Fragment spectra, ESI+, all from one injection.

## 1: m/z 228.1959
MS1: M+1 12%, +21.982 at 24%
95.086 100 C7H11+
175.148 84 C13H19+ (loss of 2 H2O + NH3)
193.158 71 C13H21O+ (loss of H2O + NH3)
109.101 65 C8H13+
81.070 45 C6H9+
228.197 38 C13H26NO2+ (precursor)
83.086 36 C6H11+
67.054 30 C5H7+
97.101 26 C7H13+
55.055 24 C4H7+
211.170 23 C13H23O2+ (loss of NH3)
69.070 20 C5H9+
133.102 14 C10H13+ (loss of C3H13NO2)
212.212 14
Call: Composition C13H26NO2+; not identified further. Likely class: Fatty Acyls. (p = 1.00). Retention 21.6 min. CE 30.

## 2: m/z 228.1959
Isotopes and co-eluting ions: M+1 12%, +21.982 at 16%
95.086 100 C7H11+
175.148 83 C13H19+ (loss of 2 H2O + NH3)
109.101 75 C8H13+
83.086 54 C6H11+
193.159 53 C13H21O+ (loss of H2O + NH3)
81.070 50 C6H9+
228.196 46 C13H26NO2+ (precursor)
67.054 34 C5H7+
211.170 26 C13H23O2+ (loss of NH3)
97.102 23 C7H13+
55.055 23 C4H7+
69.070 21 C5H9+
119.086 21 C9H11+
133.101 16 C10H13+ (loss of C3H13NO2)
Call: Composition C13H26NO2+; not identified further. Likely class: Fatty Acyls. (p = 1.00). Retention 21.7 min. CE 30.

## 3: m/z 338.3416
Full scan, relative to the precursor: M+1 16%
338.342 100 C22H44NO+ (precursor)
321.315 23 C22H41O+ (loss of NH3)
83.086 19 C6H11+
69.070 18 C5H9+
57.070 15 C4H9+
97.101 14 C7H13+
303.304 9
107.967 8
71.085 8 C5H11+
95.086 8 C7H11+
135.117 7 C10H15+
81.070 7 C6H9+
121.102 6 C9H13+
184.890 6
Call: Composition C22H44NO+; not identified further. (p = 1.00). Retention 21.7 min. CE 30.

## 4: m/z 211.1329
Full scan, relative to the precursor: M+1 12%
211.133 100 C12H19O3+ (precursor)
123.080 48 C8H11O+ (loss of C4H8O2)
153.091 38 C9H13O2+ (loss of C3H6O)
95.086 8 C7H11+
111.044 7 C6H7O2+
109.101 6 C8H13+
151.112 6 C10H15O+ (loss of C2H4O2)
125.095 5 C8H13O+ (loss of C4H6O2)
71.049 5 C4H7O+
141.091 4 C8H13O2+ (loss of C4H6O)
165.127 4 C11H17O+ (loss of CH2O2)
77.092 3
Call: Composition C12H19O3+; not identified further. (p = 1.00). Retention 21.8 min. CE 30.

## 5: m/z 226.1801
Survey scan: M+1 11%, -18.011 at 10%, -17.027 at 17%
226.181 100 C13H24NO2+ (precursor)
173.133 70 C13H17+ (loss of 2 H2O + NH3)
81.070 57 C6H9+
95.086 56 C7H11+
107.085 32 C8H11+
220.906 26
191.143 25 C13H19O+ (loss of H2O + NH3)
209.153 25 C13H21O2+ (loss of NH3)
93.070 24 C7H9+
163.148 24 C12H19+ (loss of CH5NO2)
131.086 23 C10H11+ (loss of C3H13NO2)
67.054 22 C5H7+
117.980 21
202.896 20
Call: Composition C13H24NO2+; not identified further. (p = 0.98). Retention 21.7 min. CE 30.

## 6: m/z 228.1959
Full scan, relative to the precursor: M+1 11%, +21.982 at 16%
95.086 100 C7H11+
175.148 78 C13H19+ (loss of 2 H2O + NH3)
109.101 54 C8H13+
193.159 51 C13H21O+ (loss of H2O + NH3)
83.086 50 C6H11+
81.070 36 C6H9+
67.054 33 C5H7+
228.197 30 C13H26NO2+ (precursor)
97.101 28 C7H13+
69.070 22 C5H9+
55.054 19 C4H7+
211.169 17 C13H23O2+ (loss of NH3)
60.045 16 C2H6NO+
133.101 16 C10H13+ (loss of C3H13NO2)
Call: Composition C13H26NO2+; not identified further. Likely class: Fatty Acyls. (p = 1.00). Retention 21.8 min. CE 30.

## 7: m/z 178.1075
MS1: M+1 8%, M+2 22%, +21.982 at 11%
178.107 100 C7H16NO4+ (precursor)
132.102 78 C6H14NO2+ (loss of CH2O2)
73.028 54 C3H5O2+
119.049 27
88.076 20 C4H10NO+ (loss of C3H6O3)
88.022 18
106.086 15 C4H12NO2+ (loss of C3H4O2)
114.092 15 C6H12NO+ (loss of CH2O2 + H2O)
58.065 13 C3H8N+
Call: Composition C7H16NO4+; not identified further. Likely class: Carboxylic acids and derivatives. (p = 1.00). Retention 21.5 min. CE 30.
Possible structures for C7H15NO4 [M+H]+ (probability): 2-[bis(2-hydroxyethyl)amino]ethyl formate, O=COCCN(CCO)CCO (0.31); not listed (0.69)

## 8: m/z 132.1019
72.081 100 C4H10N+ (loss of C2H4O2)
90.904 63
86.097 48 C5H12N+ (loss of CH2O2)
108.022 39
122.019 38
91.062 38
104.851 37
86.072 35
Call: Composition C6H14NO2+; not identified further. (p = 0.98). Retention 21.5 min. CE 30.
Possible structures for C6H13NO2 [M+H]+ (probability): 3-Aminocaproic acid, CCCC(N)CC(=O)O (0.06); 3-(ethylamino)-1-hydroxybutan-2-one, CCNC(C)C(=O)CO (0.04); not listed (0.90)

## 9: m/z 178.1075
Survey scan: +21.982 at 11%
178.108 100 C7H16NO4+ (precursor)
132.102 72 C6H14NO2+ (loss of CH2O2)
73.028 47 C3H5O2+
88.022 28
119.049 27
58.065 17 C3H8N+
88.076 14 C4H10NO+ (loss of C3H6O3)
106.086 14 C4H12NO2+ (loss of C3H4O2)
Call: Composition C7H16NO4+; not identified further. Likely class: Carboxylic acids and derivatives. (p = 1.00). Retention 21.8 min. CE 30.
Possible structures for C7H15NO4 [M+H]+ (probability): 2-[bis(2-hydroxyethyl)amino]ethyl formate, O=COCCN(CCO)CCO (0.31); not listed (0.69)

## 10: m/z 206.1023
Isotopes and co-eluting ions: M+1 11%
73.028 100 C3H5O2+
160.097 84 C7H14NO3+ (loss of CH2O2)
206.102 79 C8H16NO5+ (precursor)
88.076 11 C4H10NO+
116.053 11
114.091 9 C6H12NO+ (loss of C2H4O4)
118.949 9
182.953 8
Call: Ion C8H16NO5+, likely [M+H]+ of C8H15NO5; structure open. Likely class: Carboxylic acids and derivatives. (p = 0.88). Retention 21.5 min. CE 30.
Possible structures for C8H15NO5 [M+H]+ (probability): O=COCCN(CCO)CCOC=O (in silico) (0.12); not listed (0.88)

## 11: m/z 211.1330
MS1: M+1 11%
211.133 100 C12H19O3+ (precursor)
123.080 44 C8H11O+ (loss of C4H8O2)
153.091 40 C9H13O2+ (loss of C3H6O)
151.112 9 C10H15O+ (loss of C2H4O2)
193.123 8 C12H17O2+ (loss of H2O)
165.128 7 C11H17O+ (loss of CH2O2)
95.086 5 C7H11+
111.044 5 C6H7O2+
80.948 4
71.049 4 C4H7O+
70.949 3
73.881 3
Call: Composition C12H19O3+; not identified further. (p = 1.00). Retention 21.6 min. CE 30.

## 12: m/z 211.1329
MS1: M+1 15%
211.133 100 C12H19O3+ (precursor)
123.080 42 C8H11O+ (loss of C4H8O2)
153.091 41 C9H13O2+ (loss of C3H6O)
111.044 7 C6H7O2+
193.122 7 C12H17O2+ (loss of H2O)
95.086 7 C7H11+
125.097 6 C8H13O+ (loss of C4H6O2)
165.128 4 C11H17O+ (loss of CH2O2)
71.049 4 C4H7O+
79.070 4
Call: Composition C12H19O3+; not identified further. (p = 1.00). Retention 21.7 min. CE 30.

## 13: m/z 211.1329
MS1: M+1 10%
211.133 100 C12H19O3+ (precursor)
123.081 46 C8H11O+ (loss of C4H8O2)
153.091 33 C9H13O2+ (loss of C3H6O)
151.112 10 C10H15O+ (loss of C2H4O2)
193.122 6 C12H17O2+ (loss of H2O)
95.086 6 C7H11+
125.096 6 C8H13O+ (loss of C4H6O2)
111.044 5 C6H7O2+
109.101 5 C8H13+
165.127 4 C11H17O+ (loss of CH2O2)
71.049 4 C4H7O+
141.091 4 C8H13O2+ (loss of C4H6O)
113.060 4 C6H9O2+ (loss of C6H10O)
193.159 4
Call: Composition C12H19O3+; not identified further. (p = 1.00). Retention 21.5 min. CE 30.

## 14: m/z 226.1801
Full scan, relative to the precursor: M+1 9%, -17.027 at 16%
226.179 100 C13H24NO2+ (precursor)
173.133 97 C13H17+ (loss of 2 H2O + NH3)
81.070 88 C6H9+
95.086 68 C7H11+
220.907 36
163.148 33 C12H19+ (loss of CH5NO2)
209.154 33 C13H21O2+ (loss of NH3)
107.085 32 C8H11+
180.175 31 C12H22N+ (loss of CH2O2)
161.970 26
131.085 25 C10H11+ (loss of C3H13NO2)
97.065 25 C6H9O+
191.143 24 C13H19O+ (loss of H2O + NH3)
67.054 23 C5H7+
Call: Composition C13H24NO2+; not identified further. (p = 0.98). Retention 21.8 min. CE 30.

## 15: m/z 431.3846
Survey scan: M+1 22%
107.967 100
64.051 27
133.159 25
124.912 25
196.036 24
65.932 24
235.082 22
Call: Unknown. Retention 21.6 min. CE 30.

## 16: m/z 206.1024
73.029 100 C3H5O2+
160.097 67 C7H14NO3+ (loss of CH2O2)
206.102 67 C8H16NO5+ (precursor)
88.076 14 C4H10NO+
114.092 9 C6H12NO+ (loss of C2H4O4)
182.953 9
118.949 6
102.972 5
94.082 5
Call: Ion C8H16NO5+, likely [M+H]+ of C8H15NO5; structure open. Likely class: Carboxylic acids and derivatives. (p = 0.88). Retention 21.6 min. CE 30.
Possible structures for C8H15NO5 [M+H]+ (probability): O=COCCN(CCO)CCOC=O (in silico) (0.12); not listed (0.88)

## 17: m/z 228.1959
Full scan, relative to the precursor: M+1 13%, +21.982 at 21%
95.086 100 C7H11+
175.148 80 C13H19+ (loss of 2 H2O + NH3)
109.101 73 C8H13+
228.195 52 C13H26NO2+ (precursor)
83.086 47 C6H11+
81.070 46 C6H9+
193.159 41 C13H21O+ (loss of H2O + NH3)
67.054 34 C5H7+
211.171 33
97.101 32 C7H13+
69.070 27 C5H9+
55.055 20 C4H7+
133.102 16 C10H13+ (loss of C3H13NO2)
151.148 13 C11H19+ (loss of C2H7NO2)
Call: Composition C13H26NO2+; not identified further. Likely class: Fatty Acyls. (p = 1.00). Retention 21.4 min. CE 30.

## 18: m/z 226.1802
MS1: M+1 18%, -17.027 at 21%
226.180 100 C13H24NO2+ (precursor)
173.133 86 C13H17+ (loss of 2 H2O + NH3)
81.071 67 C6H9+
95.086 45 C7H11+
107.085 40 C8H11+
131.086 39 C10H11+ (loss of C3H13NO2)
163.148 37 C12H19+ (loss of CH5NO2)
209.154 31 C13H21O2+ (loss of NH3)
93.070 30 C7H9+
90.977 28
149.133 27 C11H17+ (loss of C2H7NO2)
180.174 24 C12H22N+ (loss of CH2O2)
202.897 23
220.907 23
Call: Composition C13H24NO2+; not identified further. (p = 0.98). Retention 21.4 min. CE 30.

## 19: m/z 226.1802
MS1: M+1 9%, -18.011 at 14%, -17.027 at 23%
226.180 100 C13H24NO2+ (precursor)
173.132 83 C13H17+ (loss of 2 H2O + NH3)
81.070 75 C6H9+
95.086 60 C7H11+
209.154 42 C13H21O2+ (loss of NH3)
107.086 39 C8H11+
90.977 37
93.070 33 C7H9+
220.906 31
163.148 28 C12H19+ (loss of CH5NO2)
67.054 28 C5H7+
191.144 28 C13H19O+ (loss of H2O + NH3)
180.175 27 C12H22N+ (loss of CH2O2)
83.086 24 C6H11+
Call: Composition C13H24NO2+; not identified further. (p = 0.98). Retention 21.5 min. CE 30.

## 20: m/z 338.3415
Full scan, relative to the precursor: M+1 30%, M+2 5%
338.342 100 C22H44NO+ (precursor)
321.316 23 C22H41O+ (loss of NH3)
69.070 17 C5H9+
97.101 17 C7H13+
303.304 15
83.086 12 C6H11+
57.070 9 C4H9+
107.967 9
71.086 9 C5H11+
81.070 8 C6H9+
135.117 7 C10H15+
95.086 7 C7H11+
55.055 6 C4H7+
114.091 5 C6H12NO+
Call: Lipid FA 22:1 amide (C22H43NO, [M+H]+); chains and positions are not fixed. (p = 0.95). Retention 21.8 min. CE 30.

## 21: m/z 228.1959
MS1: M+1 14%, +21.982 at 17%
95.086 100 C7H11+
175.148 85 C13H19+ (loss of 2 H2O + NH3)
109.101 61 C8H13+
193.159 58 C13H21O+ (loss of H2O + NH3)
81.070 44 C6H9+
83.086 43 C6H11+
67.054 40 C5H7+
228.195 38 C13H26NO2+ (precursor)
97.101 32 C7H13+
211.170 27 C13H23O2+ (loss of NH3)
55.055 27 C4H7+
69.070 23 C5H9+
119.086 21 C9H11+
133.102 17 C10H13+ (loss of C3H13NO2)
Call: Composition C13H26NO2+; not identified further. Likely class: Fatty Acyls. (p = 1.00). Retention 21.7 min. CE 30.

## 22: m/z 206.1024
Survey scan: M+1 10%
73.028 100 C3H5O2+
206.103 75 C8H16NO5+ (precursor)
160.097 69 C7H14NO3+ (loss of CH2O2)
88.076 15 C4H10NO+
182.953 10
118.950 10
116.053 8
114.091 6 C6H12NO+ (loss of C2H4O4)
136.961 6
60.045 5 C2H6NO+
51.962 5
160.190 5
Call: Ion C8H16NO5+, likely [M+H]+ of C8H15NO5; structure open. Likely class: Carboxylic acids and derivatives. (p = 0.87). Retention 21.4 min. CE 30.
Possible structures for C8H15NO5 [M+H]+ (probability): O=COCCN(CCO)CCOC=O (in silico) (0.12); not listed (0.88)

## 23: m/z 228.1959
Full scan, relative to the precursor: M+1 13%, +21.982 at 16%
175.148 100 C13H19+ (loss of 2 H2O + NH3)
95.086 95 C7H11+
193.159 79 C13H21O+ (loss of H2O + NH3)
109.101 67 C8H13+
81.070 56 C6H9+
83.086 39 C6H11+
228.197 38 C13H26NO2+ (precursor)
67.054 36 C5H7+
211.170 31 C13H23O2+ (loss of NH3)
97.101 31 C7H13+
55.055 23 C4H7+
69.070 22 C5H9+
133.101 21 C10H13+ (loss of C3H13NO2)
147.117 16 C11H15+ (loss of C2H11NO2)
Call: Composition C13H26NO2+; not identified further. Likely class: Fatty Acyls. (p = 1.00). Retention 21.5 min. CE 30.

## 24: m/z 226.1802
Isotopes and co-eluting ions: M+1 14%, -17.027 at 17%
226.180 100 C13H24NO2+ (precursor)
173.133 92 C13H17+ (loss of 2 H2O + NH3)
95.086 69 C7H11+
81.070 53 C6H9+
209.154 52 C13H21O2+ (loss of NH3)
163.148 44 C12H19+ (loss of CH5NO2)
107.085 43 C8H11+
191.143 39 C13H19O+ (loss of H2O + NH3)
131.086 38 C10H11+ (loss of C3H13NO2)
67.054 36 C5H7+
180.174 30 C12H22N+ (loss of CH2O2)
121.101 27 C9H13+
90.977 27
202.896 25
Call: Composition C13H24NO2+; not identified further. (p = 0.98). Retention 21.6 min. CE 30.

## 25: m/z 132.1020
72.081 100 C4H10N+ (loss of C2H4O2)
86.097 66 C5H12N+ (loss of CH2O2)
132.101 57 C6H14NO2+ (precursor)
90.904 52
Call: Composition C6H14NO2+; not identified further. Likely class: Carboxylic acids and derivatives. (p = 1.00). Retention 21.8 min. CE 30.

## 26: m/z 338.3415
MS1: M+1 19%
338.341 100 C22H44NO+ (precursor)
321.315 23 C22H41O+ (loss of NH3)
83.086 15 C6H11+
303.306 15 C22H39+ (loss of H2O + NH3)
69.070 15 C5H9+
97.101 13 C7H13+
57.070 13 C4H9+
107.967 11
135.117 10 C10H15+
81.070 9 C6H9+
100.076 9 C5H10NO+
114.091 8 C6H12NO+
55.054 7 C4H7+
71.086 7 C5H11+
Call: Tentative: FA 22:1 amide (C22H43NO, [M+H]+). The chain is known only by its carbons and double bonds. Class: fatty acid amide. Retention 21.6 min. CE 30.

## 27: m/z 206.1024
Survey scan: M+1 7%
73.028 100 C3H5O2+
206.102 81 C8H16NO5+ (precursor)
160.097 72 C7H14NO3+ (loss of CH2O2)
88.076 12 C4H10NO+
116.053 11
114.091 9 C6H12NO+ (loss of C2H4O4)
182.954 9
118.949 7
188.092 6 C8H14NO4+ (loss of H2O)
98.851 5
Call: Ion C8H16NO5+, likely [M+H]+ of C8H15NO5; structure open. Likely class: Carboxylic acids and derivatives. (p = 0.88). Retention 21.7 min. CE 30.
Possible structures for C8H15NO5 [M+H]+ (probability): O=COCCN(CCO)CCOC=O (in silico) (0.12); not listed (0.88)

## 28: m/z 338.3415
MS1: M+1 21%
338.342 100 C22H44NO+ (precursor)
321.316 26 C22H41O+ (loss of NH3)
83.086 19 C6H11+
57.070 18 C4H9+
69.070 16 C5H9+
97.102 14 C7H13+
303.305 14 C22H39+ (loss of H2O + NH3)
107.967 11
81.070 9 C6H9+
109.101 9 C8H13+
95.086 9 C7H11+
111.117 9 C8H15+
135.117 8 C10H15+
71.086 7 C5H11+
Call: Tentative: FA 22:1 amide (C22H43NO, [M+H]+). Compound class: fatty acid amide. Retention 21.6 min. CE 30.

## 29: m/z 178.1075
178.107 100 C7H16NO4+ (precursor)
132.102 67 C6H14NO2+ (loss of CH2O2)
73.028 42 C3H5O2+
88.022 25
119.049 18
114.091 14 C6H12NO+ (loss of CH2O2 + H2O)
106.086 14 C4H12NO2+ (loss of C3H4O2)
88.076 13 C4H10NO+ (loss of C3H6O3)
58.065 11 C3H8N+
160.096 9
70.007 8
Call: Composition C7H16NO4+; not identified further. Likely class: Carboxylic acids and derivatives. (p = 1.00). Retention 21.7 min. CE 30.
Possible structures for C7H15NO4 [M+H]+ (probability): 2-[bis(2-hydroxyethyl)amino]ethyl formate, O=COCCN(CCO)CCO (0.31); not listed (0.69)

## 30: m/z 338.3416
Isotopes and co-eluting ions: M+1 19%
338.342 100 C22H44NO+ (precursor)
321.316 19 C22H41O+ (loss of NH3)
69.070 15 C5H9+
83.086 15 C6H11+
57.070 14 C4H9+
97.102 13 C7H13+
107.967 12
303.305 11 C22H39+ (loss of H2O + NH3)
135.117 10 C10H15+
71.086 9 C5H11+
95.086 9 C7H11+
111.116 9 C8H15+
81.070 8 C6H9+
55.055 6 C4H7+
Call: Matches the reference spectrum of FA 22:1 amide: C22H43NO, ion [M+H]+. (fatty acid amide). Retention 21.5 min. CE 30.

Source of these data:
Mass spectrometer: Thermo Q Exactive Orbitrap
Study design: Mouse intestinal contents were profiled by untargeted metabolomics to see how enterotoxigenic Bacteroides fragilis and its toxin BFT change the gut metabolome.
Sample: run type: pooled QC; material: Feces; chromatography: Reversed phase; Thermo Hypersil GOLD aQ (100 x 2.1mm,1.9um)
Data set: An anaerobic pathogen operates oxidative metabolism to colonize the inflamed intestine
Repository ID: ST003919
